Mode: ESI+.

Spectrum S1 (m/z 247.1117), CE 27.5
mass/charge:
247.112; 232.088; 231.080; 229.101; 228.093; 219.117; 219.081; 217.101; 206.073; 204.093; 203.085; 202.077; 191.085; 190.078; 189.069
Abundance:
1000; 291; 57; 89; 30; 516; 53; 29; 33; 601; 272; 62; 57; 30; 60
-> Likely formula C18H14O ([M+H]+, ion C18H15O+). (p = 0.75).
Peak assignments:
  189.069 C15H9+ (C3H6O lost)
  191.085 C15H11+ (C3H4O lost)
  202.077 C16H10+•
  203.085 C16H11+ (C2H4O lost)
  204.093 C16H12+•
  217.101 C17H13+ (CH2O lost)
  219.081 C16H11O+ (C2H4 lost)
  219.117 C17H15+ (CO lost)
  229.101 C18H13+ (H2O lost)
  231.080 C17H11O+ (CH4 lost)
  232.088 C17H12O+•
  247.112 precursor

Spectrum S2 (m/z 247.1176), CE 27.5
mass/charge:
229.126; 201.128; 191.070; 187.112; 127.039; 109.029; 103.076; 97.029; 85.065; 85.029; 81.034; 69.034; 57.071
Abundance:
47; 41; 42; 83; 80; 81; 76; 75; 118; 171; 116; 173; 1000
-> Ion formula C11H19O6+; adduct and structure open. (p = 1.00).
Peak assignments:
  57.071 C4H9+
  69.034 C4H5O+
  81.034 C5H5O+
  85.029 C4H5O2+
  85.065 C5H9O+
  97.029 C5H5O2+
  103.076 C5H11O2+
  109.029 C6H5O2+
  127.039 C6H7O3+

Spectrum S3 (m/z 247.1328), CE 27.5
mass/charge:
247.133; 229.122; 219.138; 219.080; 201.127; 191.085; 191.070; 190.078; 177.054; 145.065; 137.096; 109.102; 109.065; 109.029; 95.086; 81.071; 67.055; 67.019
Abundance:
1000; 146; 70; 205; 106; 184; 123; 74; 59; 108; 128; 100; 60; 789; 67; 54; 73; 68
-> Ion formula C15H19O3+; adduct and structure open. (p = 0.99).
Peak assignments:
  67.019 C4H3O+
  67.055 C5H7+
  81.071 C6H9+
  95.086 C7H11+
  109.029 C6H5O2+
  109.065 C7H9O+
  109.102 C8H13+
  137.096 C9H13O+
  145.065 C10H9O+
  177.054 C10H9O3+ (C5H10 lost)
  191.070 C11H11O3+ (C4H8 lost)
  201.127 C14H17O+ (CH2O2 lost)
  219.138 C14H19O2+ (CO lost)
  229.122 C15H17O2+ (H2O lost)
  247.133 precursor

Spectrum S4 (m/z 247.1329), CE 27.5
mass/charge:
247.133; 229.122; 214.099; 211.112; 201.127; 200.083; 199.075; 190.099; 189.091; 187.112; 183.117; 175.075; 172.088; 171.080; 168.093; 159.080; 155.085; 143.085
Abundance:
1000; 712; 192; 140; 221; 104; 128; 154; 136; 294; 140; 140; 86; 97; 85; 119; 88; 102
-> Ion formula C15H19O3+; adduct and structure open. (p = 1.00).
Peak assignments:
  143.085 C11H11+
  155.085 C12H11+ (C3H8O3 lost)
  159.080 C11H11O+ (C4H8O2 lost)
  168.093 C13H12+•
  171.080 C12H11O+ (C3H8O2 lost)
  172.088 C12H12O+•
  175.075 C11H11O2+ (C4H8O lost)
  183.117 C14H15+ (CH2O2 + H2O lost)
  187.112 C13H15O+ (C2H4O2 lost)
  189.091 C12H13O2+ (C3H6O lost)
  190.099 C12H14O2+•
  199.075 C13H11O2+ (C2H8O lost)
  200.083 C13H12O2+•
  201.127 C14H17O+ (CH2O2 lost)
  211.112 C15H15O+ (2 H2O lost)
  214.099 C14H14O2+•
  229.122 C15H17O2+ (H2O lost)
  247.133 precursor

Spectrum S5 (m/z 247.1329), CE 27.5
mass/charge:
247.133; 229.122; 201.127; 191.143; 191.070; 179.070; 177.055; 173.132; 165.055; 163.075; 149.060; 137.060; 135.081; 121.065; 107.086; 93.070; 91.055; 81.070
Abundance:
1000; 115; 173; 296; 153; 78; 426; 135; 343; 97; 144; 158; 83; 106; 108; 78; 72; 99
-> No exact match. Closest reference: 9a-hydroxy-3,4a,5-trimethyl-5,6,7,8,8a,9-hexahydro-4H-benzo[f][1]benzofuran-2-one, CC1=C2CC3(C)C(C)CCCC3CC2(O)OC1=O ([M+H-H2O]+ 233.1536), shifted by +13.9793 (+O -H2). That gives C15H19O3+. The link is tentative.
Peak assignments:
  81.070 C6H9+
  91.055 C7H7+
  93.070 C7H9+
  107.086 C8H11+
  121.065 C8H9O+
  135.081 C9H11O+
  137.060 C8H9O2+
  149.060 C9H9O2+ (C6H10O lost)
  163.075 C10H11O2+ (C5H8O lost)
  165.055 C9H9O3+ (C6H10 lost)
  177.055 C10H9O3+ (C5H10 lost)
  179.070 C10H11O3+ (C5H8 lost)
  191.070 C11H11O3+ (C4H8 lost)
  201.127 C14H17O+ (CH2O2 lost)
  229.122 C15H17O2+ (H2O lost)
  247.133 precursor

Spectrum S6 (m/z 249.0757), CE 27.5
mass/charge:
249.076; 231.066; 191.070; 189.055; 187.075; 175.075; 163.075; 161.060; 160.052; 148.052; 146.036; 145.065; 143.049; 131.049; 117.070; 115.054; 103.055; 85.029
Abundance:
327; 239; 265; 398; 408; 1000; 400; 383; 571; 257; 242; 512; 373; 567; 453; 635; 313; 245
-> Ion formula C13H13O5+; adduct and structure open. (p = 0.98).
Peak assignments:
  85.029 C4H5O2+
  103.055 C8H7+
  115.054 C9H7+
  117.070 C9H9+
  131.049 C9H7O+
  143.049 C10H7O+
  145.065 C10H9O+
  146.036 C9H6O2+•
  148.052 C9H8O2+•
  160.052 C10H8O2+•
  161.060 C10H9O2+ (C3H4O3 lost)
  163.075 C10H11O2+ (C3H2O3 lost)
  175.075 C11H11O2+ (C2H2O3 lost)
  187.075 C12H11O2+ (CH2O3 lost)
  189.055 C11H9O3+ (C2H4O2 lost)
  191.070 C11H11O3+ (C2H2O2 lost)
  231.066 C13H11O4+ (H2O lost)
  249.076 precursor
Chance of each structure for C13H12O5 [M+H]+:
  COc1cc2c(cc1O)C(=O)C1COC(=O)C1C2, p=15%
  other, p=85%

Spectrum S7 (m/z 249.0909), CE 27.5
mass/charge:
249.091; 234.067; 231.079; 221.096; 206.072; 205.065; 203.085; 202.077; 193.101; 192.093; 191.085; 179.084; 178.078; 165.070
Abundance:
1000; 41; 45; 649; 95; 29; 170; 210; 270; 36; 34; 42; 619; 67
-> Level 3: related to the [M+H]+ ion of Tanshinone I, Cc1coc2c1C(=O)C(=O)c1c-2ccc2c(C)cccc12, with -CO (-27.9949 Da). Ion C17H13O2+, neutral C17H12O2. The formula is firmer than the structure.
Peak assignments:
  165.070 C13H9+ (C4H4O2 lost)
  178.078 C14H10+•
  191.085 C15H11+ (C2H2O2 lost)
  193.101 C15H13+ (C2O2 lost)
  202.077 C16H10+•
  203.085 C16H11+ (CH2O2 lost)
  205.065 C15H9O+ (C2H4O lost)
  206.072 C15H10O+•
  221.096 C16H13O+ (CO lost)
  249.091 precursor

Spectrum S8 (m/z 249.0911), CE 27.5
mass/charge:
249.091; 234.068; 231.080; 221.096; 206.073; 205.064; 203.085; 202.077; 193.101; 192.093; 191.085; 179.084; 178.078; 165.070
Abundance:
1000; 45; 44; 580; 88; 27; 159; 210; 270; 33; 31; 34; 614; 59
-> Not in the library, but it fragments like Tanshinone I (Cc1coc2c1C(=O)C(=O)c1c-2ccc2c(C)cccc12) offset by -27.9949 = -CO. Likely C17H12O2, observed as [M+H]+. The link is tentative.
Peak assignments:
  165.070 C13H9+ (C4H4O2 lost)
  178.078 C14H10+•
  191.085 C15H11+ (C2H2O2 lost)
  193.101 C15H13+ (C2O2 lost)
  202.077 C16H10+•
  203.085 C16H11+ (CH2O2 lost)
  206.073 C15H10O+•
  221.096 C16H13O+ (CO lost)
  249.091 precursor

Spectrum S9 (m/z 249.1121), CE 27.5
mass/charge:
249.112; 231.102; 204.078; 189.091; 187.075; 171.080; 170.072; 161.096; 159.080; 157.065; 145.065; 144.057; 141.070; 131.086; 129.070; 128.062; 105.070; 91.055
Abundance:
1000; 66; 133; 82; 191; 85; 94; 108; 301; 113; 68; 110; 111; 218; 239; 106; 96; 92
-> Ion formula C14H17O4+; adduct and structure open. (p = 1.00).
Peak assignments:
  91.055 C7H7+
  105.070 C8H9+
  128.062 C10H8+•
  129.070 C10H9+
  131.086 C10H11+
  141.070 C11H9+
  144.057 C10H8O+•
  145.065 C10H9O+
  157.065 C11H9O+ (C3H8O3 lost)
  159.080 C11H11O+ (C3H6O3 lost)
  161.096 C11H13O+ (C3H4O3 lost)
  170.072 C12H10O+•
  171.080 C12H11O+ (C2H6O3 lost)
  187.075 C12H11O2+ (C2H6O2 lost)
  189.091 C12H13O2+ (C2H4O2 lost)
  204.078 C12H12O3+•
  231.102 C14H15O3+ (H2O lost)
  249.112 precursor

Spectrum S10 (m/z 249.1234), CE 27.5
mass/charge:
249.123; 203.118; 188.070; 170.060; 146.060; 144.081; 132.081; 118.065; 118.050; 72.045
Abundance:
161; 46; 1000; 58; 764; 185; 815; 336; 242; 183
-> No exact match. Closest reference: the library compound, CC(O)CNC(Cc1c[nH]c2ccccc12)C(=O)O ([M+H]+ 263.1390), shifted by -14.0157 (-CH2). Ion C13H17N2O3+, neutral C13H16N2O3. Likely change: one CH2 fewer (demethylated form or lower homolog). Treat the relationship as a lead only. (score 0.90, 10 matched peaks).
Peak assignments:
  72.045 C3H6NO+
  118.050 C4H8NO3+
  118.065 C8H8N+
  132.081 C9H10N+
  144.081 C10H10N+
  146.060 C9H8NO+
  170.060 C11H8NO+ (C2H9NO2 lost)
  188.070 C11H10NO2+ (C2H7NO lost)
  203.118 C12H15N2O+ (CH2O2 lost)
  249.123 precursor

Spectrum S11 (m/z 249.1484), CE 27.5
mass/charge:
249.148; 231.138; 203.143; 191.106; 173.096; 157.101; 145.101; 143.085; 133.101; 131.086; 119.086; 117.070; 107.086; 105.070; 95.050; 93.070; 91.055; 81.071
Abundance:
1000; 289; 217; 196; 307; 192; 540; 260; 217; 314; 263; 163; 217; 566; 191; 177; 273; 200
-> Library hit: Dihydroartemisinin; C15H24O5; [M+H-2H2O]+; CC1CCC2C(C)C(O)OC3OC4(C)CCC1C32OO4.
Peak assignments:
  81.071 C6H9+
  91.055 C7H7+
  93.070 C7H9+
  95.050 C6H7O+
  105.070 C8H9+
  107.086 C8H11+
  117.070 C9H9+
  119.086 C9H11+
  131.086 C10H11+
  133.101 C10H13+
  143.085 C11H11+
  145.101 C11H13+
  157.101 C12H13+ (C3H8O3 lost)
  173.096 C12H13O+ (C3H8O2 lost)
  191.106 C12H15O2+ (C3H6O lost)
  203.143 C14H19O+ (CH2O2 lost)
  231.138 C15H19O2+ (H2O lost)
  249.148 precursor

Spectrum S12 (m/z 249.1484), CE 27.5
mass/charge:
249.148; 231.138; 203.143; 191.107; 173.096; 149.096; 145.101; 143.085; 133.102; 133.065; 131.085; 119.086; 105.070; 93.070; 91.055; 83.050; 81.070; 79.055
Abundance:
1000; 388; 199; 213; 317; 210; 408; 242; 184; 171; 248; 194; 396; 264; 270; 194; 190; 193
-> Ion formula C15H21O3+; adduct and structure open. (p = 1.00).
Peak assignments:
  79.055 C6H7+
  81.070 C6H9+
  83.050 C5H7O+
  91.055 C7H7+
  93.070 C7H9+
  105.070 C8H9+
  119.086 C9H11+
  131.085 C10H11+
  133.065 C9H9O+
  133.102 C10H13+
  143.085 C11H11+
  145.101 C11H13+
  149.096 C10H13O+
  173.096 C12H13O+ (C3H8O2 lost)
  191.107 C12H15O2+ (C3H6O lost)
  203.143 C14H19O+ (CH2O2 lost)
  231.138 C15H19O2+ (H2O lost)
  249.148 precursor

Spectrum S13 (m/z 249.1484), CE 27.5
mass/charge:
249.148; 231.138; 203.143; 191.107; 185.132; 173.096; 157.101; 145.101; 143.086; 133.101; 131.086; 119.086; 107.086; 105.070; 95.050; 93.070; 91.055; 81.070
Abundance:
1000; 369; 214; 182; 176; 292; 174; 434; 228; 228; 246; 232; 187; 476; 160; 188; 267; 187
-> Ion formula C15H21O3+; adduct and structure open. (p = 1.00).
Peak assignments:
  81.070 C6H9+
  91.055 C7H7+
  93.070 C7H9+
  95.050 C6H7O+
  105.070 C8H9+
  107.086 C8H11+
  119.086 C9H11+
  131.086 C10H11+
  133.101 C10H13+
  143.086 C11H11+
  145.101 C11H13+
  157.101 C12H13+ (C3H8O3 lost)
  173.096 C12H13O+ (C3H8O2 lost)
  185.132 C14H17+ (CH2O2 + H2O lost)
  191.107 C12H15O2+ (C3H6O lost)
  203.143 C14H19O+ (CH2O2 lost)
  231.138 C15H19O2+ (H2O lost)
  249.148 precursor

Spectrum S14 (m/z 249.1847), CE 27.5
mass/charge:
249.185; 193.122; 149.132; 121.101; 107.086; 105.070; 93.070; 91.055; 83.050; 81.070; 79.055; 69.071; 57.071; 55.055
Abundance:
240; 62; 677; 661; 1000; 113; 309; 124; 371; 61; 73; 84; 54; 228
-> Ion formula C16H25O2+; adduct and structure open. (p = 0.99).
Peak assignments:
  55.055 C4H7+
  57.071 C4H9+
  69.071 C5H9+
  79.055 C6H7+
  81.070 C6H9+
  83.050 C5H7O+
  91.055 C7H7+
  93.070 C7H9+
  105.070 C8H9+
  107.086 C8H11+
  121.101 C9H13+
  149.132 C11H17+
  193.122 C12H17O2+ (C4H8 lost)
  249.185 precursor

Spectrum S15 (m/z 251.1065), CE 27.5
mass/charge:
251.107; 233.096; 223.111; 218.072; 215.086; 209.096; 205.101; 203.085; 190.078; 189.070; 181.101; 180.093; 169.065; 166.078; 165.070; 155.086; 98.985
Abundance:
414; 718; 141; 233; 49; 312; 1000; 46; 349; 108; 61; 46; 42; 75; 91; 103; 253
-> Likely formula C17H14O2 ([M+H]+, ion C17H15O2+). (p = 0.98).
Peak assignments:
  155.086 C12H11+ (C5H4O2 lost)
  165.070 C13H9+ (C4H6O2 lost)
  169.065 C12H9O+ (C5H6O lost)
  181.101 C14H13+ (C3H2O2 lost)
  189.070 C15H9+ (C2H6O2 lost)
  190.078 C15H10+•
  203.085 C16H11+ (CH4O2 lost)
  205.101 C16H13+ (CH2O2 lost)
  209.096 C15H13O+ (C2H2O lost)
  215.086 C17H11+ (2 H2O lost)
  218.072 C16H10O+•
  223.111 C16H15O+ (CO lost)
  233.096 C17H13O+ (H2O lost)
  251.107 precursor

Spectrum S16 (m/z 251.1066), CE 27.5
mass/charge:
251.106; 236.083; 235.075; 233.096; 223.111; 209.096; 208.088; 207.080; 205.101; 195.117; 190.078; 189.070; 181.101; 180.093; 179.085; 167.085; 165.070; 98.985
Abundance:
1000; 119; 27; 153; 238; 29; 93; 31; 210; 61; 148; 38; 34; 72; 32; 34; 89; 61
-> Likely formula C17H14O2 ([M+H]+, ion C17H15O2+). (p = 0.97).
Peak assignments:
  165.070 C13H9+ (C4H6O2 lost)
  167.085 C13H11+ (C4H4O2 lost)
  179.085 C14H11+ (C3H4O2 lost)
  180.093 C14H12+•
  181.101 C14H13+ (C3H2O2 lost)
  189.070 C15H9+ (C2H6O2 lost)
  190.078 C15H10+•
  195.117 C15H15+ (C2O2 lost)
  205.101 C16H13+ (CH2O2 lost)
  207.080 C15H11O+ (C2H4O lost)
  208.088 C15H12O+•
  209.096 C15H13O+ (C2H2O lost)
  223.111 C16H15O+ (CO lost)
  233.096 C17H13O+ (H2O lost)
  235.075 C16H11O2+ (CH4 lost)
  236.083 C16H12O2+•
  251.106 precursor

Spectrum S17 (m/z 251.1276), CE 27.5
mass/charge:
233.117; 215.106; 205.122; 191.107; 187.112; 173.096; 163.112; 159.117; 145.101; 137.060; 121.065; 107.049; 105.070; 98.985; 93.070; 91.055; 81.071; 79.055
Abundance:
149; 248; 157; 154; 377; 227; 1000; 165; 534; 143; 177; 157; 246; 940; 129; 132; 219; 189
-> Ion formula C14H19O4+; adduct and structure open. (p = 1.00).
Peak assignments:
  79.055 C6H7+
  81.071 C6H9+
  91.055 C7H7+
  93.070 C7H9+
  105.070 C8H9+
  107.049 C7H7O+
  121.065 C8H9O+
  137.060 C8H9O2+
  145.101 C11H13+
  159.117 C12H15+ (C2H4O4 lost)
  163.112 C11H15O+ (C3H4O3 lost)
  173.096 C12H13O+ (C2H6O3 lost)
  187.112 C13H15O+ (CH2O2 + H2O lost)
  191.107 C12H15O2+ (C2H4O2 lost)
  205.122 C13H17O2+ (CH2O2 lost)
  215.106 C14H15O2+ (2 H2O lost)
  233.117 C14H17O3+ (H2O lost)

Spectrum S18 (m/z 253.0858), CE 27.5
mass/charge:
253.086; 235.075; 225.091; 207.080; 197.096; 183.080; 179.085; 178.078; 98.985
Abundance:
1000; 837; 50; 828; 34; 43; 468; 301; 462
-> Level 3: related to the [M+H]+ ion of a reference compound, C=C1COc2c1c(O)c(O)c1c2ccc2c(C)cccc21, with -C2H2 (-26.0157 Da). So [M+H]+ of C16H12O3. The link is tentative.
Peak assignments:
  178.078 C14H10+•
  179.085 C14H11+ (C2H2O3 lost)
  183.080 C13H11O+ (C3H2O2 lost)
  207.080 C15H11O+ (CH2O2 lost)
  225.091 C15H13O2+ (CO lost)
  235.075 C16H11O2+ (H2O lost)
  253.086 precursor

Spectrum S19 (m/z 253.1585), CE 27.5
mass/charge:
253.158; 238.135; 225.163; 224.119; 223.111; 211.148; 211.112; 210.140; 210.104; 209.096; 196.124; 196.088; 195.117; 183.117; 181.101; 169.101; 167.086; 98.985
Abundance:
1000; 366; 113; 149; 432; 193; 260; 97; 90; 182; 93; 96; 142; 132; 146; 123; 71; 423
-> Ion formula C18H21O+; adduct and structure open. (p = 1.00).
Peak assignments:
  167.086 C13H11+ (C5H10O lost)
  169.101 C13H13+ (C5H8O lost)
  181.101 C14H13+ (C4H8O lost)
  183.117 C14H15+ (C4H6O lost)
  195.117 C15H15+ (C3H6O lost)
  196.088 C14H12O+•
  196.124 C15H16+•
  209.096 C15H13O+ (C3H8 lost)
  210.104 C15H14O+•
  210.140 C16H18+•
  211.112 C15H15O+ (C3H6 lost)
  211.148 C16H19+ (C2H2O lost)
  223.111 C16H15O+ (C2H6 lost)
  224.119 C16H16O+•
  225.163 C17H21+ (CO lost)
  238.135 C17H18O+•
  253.158 precursor

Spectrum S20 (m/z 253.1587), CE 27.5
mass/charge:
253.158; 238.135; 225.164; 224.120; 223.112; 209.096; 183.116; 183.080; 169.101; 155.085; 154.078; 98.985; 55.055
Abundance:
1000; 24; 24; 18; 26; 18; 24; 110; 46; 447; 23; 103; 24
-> Best ion formula, uncertain: C18H21O+. (p = 0.84).
Peak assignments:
  55.055 C4H7+
  155.085 C12H11+ (C6H10O lost)
  169.101 C13H13+ (C5H8O lost)
  183.080 C13H11O+ (C5H10 lost)
  183.116 C14H15+ (C4H6O lost)
  209.096 C15H13O+ (C3H8 lost)
  223.112 C16H15O+ (C2H6 lost)
  225.164 C17H21+ (CO lost)
  253.158 precursor

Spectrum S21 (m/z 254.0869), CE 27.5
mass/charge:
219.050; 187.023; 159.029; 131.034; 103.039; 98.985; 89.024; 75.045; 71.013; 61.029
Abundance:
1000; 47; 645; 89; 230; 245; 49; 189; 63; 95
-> Likely formula C8H12O8 ([M+NH4]+, ion C8H16NO8+). (p = 0.98).
Peak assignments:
  61.029 C2H5O2+
  71.013 C3H3O2+
  75.045 C3H7O2+
  89.024 C3H5O3+
  103.039 C4H7O3+
  131.034 C5H7O4+
  159.029 C6H7O5+ (C2H9NO3 lost)
  219.050 C8H11O7+ (H2O + NH3 lost)
Chance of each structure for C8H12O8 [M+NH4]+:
  COC(=O)C(O)C(O)(C(=O)OC)C(=O)OC (in silico), p=13%
  COC(=O)C(O)C(O)(CC(=O)O)C(=O)OC, p=9%
  other, p=78%

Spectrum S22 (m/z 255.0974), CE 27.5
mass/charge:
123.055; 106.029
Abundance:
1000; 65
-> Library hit: Nicotinamide riboside; C11H15N2O5; [M]+; NC(=O)c1ccc[n+](C2OC(CO)C(O)C2O)c1.
Peak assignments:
  106.029 C6H4NO+
  123.055 C6H7N2O+

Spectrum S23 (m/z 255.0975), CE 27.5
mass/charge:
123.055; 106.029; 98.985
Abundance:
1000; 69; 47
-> [M]+, C11H15N2O5, NC(=O)c1ccc[n+](C2OC(CO)C(O)C2O)c1, Nicotinamide riboside [level 2] A positional isomer or stereoisomer could give the same spectrum.
Peak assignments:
  106.029 C6H4NO+
  123.055 C6H7N2O+

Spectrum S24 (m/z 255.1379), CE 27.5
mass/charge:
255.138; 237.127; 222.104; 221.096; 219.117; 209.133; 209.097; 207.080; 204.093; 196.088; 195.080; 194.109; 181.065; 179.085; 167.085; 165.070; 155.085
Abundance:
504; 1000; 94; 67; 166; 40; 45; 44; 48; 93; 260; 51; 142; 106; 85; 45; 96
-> Ion formula C17H19O2+; adduct and structure open. (p = 0.99).
Peak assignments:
  155.085 C12H11+
  165.070 C13H9+ (C4H10O2 lost)
  167.085 C13H11+ (C4H8O2 lost)
  179.085 C14H11+ (C3H8O2 lost)
  181.065 C13H9O+ (C4H10O lost)
  195.080 C14H11O+ (C3H8O lost)
  207.080 C15H11O+ (C2H8O lost)
  209.097 C15H13O+ (C2H6O lost)
  209.133 C16H17+ (CH2O2 lost)
  219.117 C17H15+ (2 H2O lost)
  221.096 C16H13O+ (CH6O lost)
  237.127 C17H17O+ (H2O lost)
  255.138 precursor

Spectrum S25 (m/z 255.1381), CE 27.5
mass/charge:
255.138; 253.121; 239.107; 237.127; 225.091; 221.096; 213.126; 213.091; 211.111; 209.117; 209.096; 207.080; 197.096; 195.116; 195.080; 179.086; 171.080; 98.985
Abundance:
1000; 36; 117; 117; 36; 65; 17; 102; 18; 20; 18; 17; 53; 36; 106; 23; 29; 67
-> Ion formula C17H19O2+; adduct and structure open. (p = 1.00).
Peak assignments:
  171.080 C12H11O+ (C5H8O lost)
  179.086 C14H11+ (C3H8O2 lost)
  195.080 C14H11O+ (C3H8O lost)
  197.096 C14H13O+ (C3H6O lost)
  207.080 C15H11O+ (C2H8O lost)
  209.096 C15H13O+ (C2H6O lost)
  211.111 C15H15O+ (C2H4O lost)
  213.091 C14H13O2+ (C3H6 lost)
  221.096 C16H13O+ (CH6O lost)
  225.091 C15H13O2+ (C2H6 lost)
  237.127 C17H17O+ (H2O lost)
  239.107 C16H15O2+ (CH4 lost)
  255.138 precursor

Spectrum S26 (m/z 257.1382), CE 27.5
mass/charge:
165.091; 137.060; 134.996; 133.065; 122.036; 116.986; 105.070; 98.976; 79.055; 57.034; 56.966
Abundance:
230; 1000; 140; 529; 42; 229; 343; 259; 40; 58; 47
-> Likely formula C13H20O5 ([M+H]+, ion C13H21O5+). (p = 0.96).
Peak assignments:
  57.034 C3H5O+
  79.055 C6H7+
  105.070 C8H9+
  133.065 C9H9O+
  137.060 C8H9O2+
  165.091 C10H13O2+ (C3H8O3 lost)
Chance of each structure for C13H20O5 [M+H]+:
  2-[4-(3-Hydroxypropyl)-2-methoxyphenoxy]-1,3-propanediol, COc1cc(CCCO)ccc1OC(CO)CO, p=50%
  other, p=50%

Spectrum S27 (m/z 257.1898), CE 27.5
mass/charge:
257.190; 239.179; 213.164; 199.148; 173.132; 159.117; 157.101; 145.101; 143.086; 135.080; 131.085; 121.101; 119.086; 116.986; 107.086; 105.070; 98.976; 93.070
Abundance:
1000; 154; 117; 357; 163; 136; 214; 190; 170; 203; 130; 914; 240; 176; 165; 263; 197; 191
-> Ion formula C18H25O+; adduct and structure open. (p = 1.00).
Peak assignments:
  93.070 C7H9+
  105.070 C8H9+
  107.086 C8H11+
  119.086 C9H11+
  121.101 C9H13+
  131.085 C10H11+
  135.080 C9H11O+
  143.086 C11H11+
  145.101 C11H13+
  157.101 C12H13+
  159.117 C12H15+ (C6H10O lost)
  173.132 C13H17+ (C5H8O lost)
  199.148 C15H19+ (C3H6O lost)
  213.164 C16H21+ (C2H4O lost)
  239.179 C18H23+ (H2O lost)
  257.190 precursor

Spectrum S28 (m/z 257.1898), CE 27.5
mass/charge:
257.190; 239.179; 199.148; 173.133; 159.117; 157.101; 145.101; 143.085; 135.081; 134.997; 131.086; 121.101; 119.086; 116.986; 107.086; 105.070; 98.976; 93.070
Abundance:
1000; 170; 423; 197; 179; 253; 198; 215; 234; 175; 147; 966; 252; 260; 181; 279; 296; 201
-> Ion formula C18H25O+; adduct and structure open. Class: Prenol lipids. (p = 1.00).
Peak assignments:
  93.070 C7H9+
  105.070 C8H9+
  107.086 C8H11+
  119.086 C9H11+
  121.101 C9H13+
  131.086 C10H11+
  135.081 C9H11O+
  143.085 C11H11+
  145.101 C11H13+
  157.101 C12H13+
  159.117 C12H15+ (C6H10O lost)
  173.133 C13H17+ (C5H8O lost)
  199.148 C15H19+ (C3H6O lost)
  239.179 C18H23+ (H2O lost)
  257.190 precursor

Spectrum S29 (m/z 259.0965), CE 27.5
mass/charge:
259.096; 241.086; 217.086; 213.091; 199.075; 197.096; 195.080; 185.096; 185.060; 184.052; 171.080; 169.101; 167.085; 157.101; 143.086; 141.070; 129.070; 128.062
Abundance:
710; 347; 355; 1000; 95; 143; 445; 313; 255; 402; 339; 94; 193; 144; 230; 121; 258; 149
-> Ion formula C15H15O4+; adduct and structure open. (p = 1.00).
Peak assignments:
  128.062 C10H8+•
  129.070 C10H9+
  141.070 C11H9+
  143.086 C11H11+
  157.101 C12H13+
  167.085 C13H11+ (C2H4O4 lost)
  169.101 C13H13+ (C2H2O4 lost)
  171.080 C12H11O+ (C3H4O3 lost)
  184.052 C12H8O2+•
  185.060 C12H9O2+ (C3H6O2 lost)
  185.096 C13H13O+ (C2H2O3 lost)
  195.080 C14H11O+ (CH2O2 + H2O lost)
  197.096 C14H13O+ (CH2O3 lost)
  199.075 C13H11O2+ (C2H4O2 lost)
  213.091 C14H13O2+ (CH2O2 lost)
  217.086 C13H13O3+ (C2H2O lost)
  241.086 C15H13O3+ (H2O lost)
  259.096 precursor
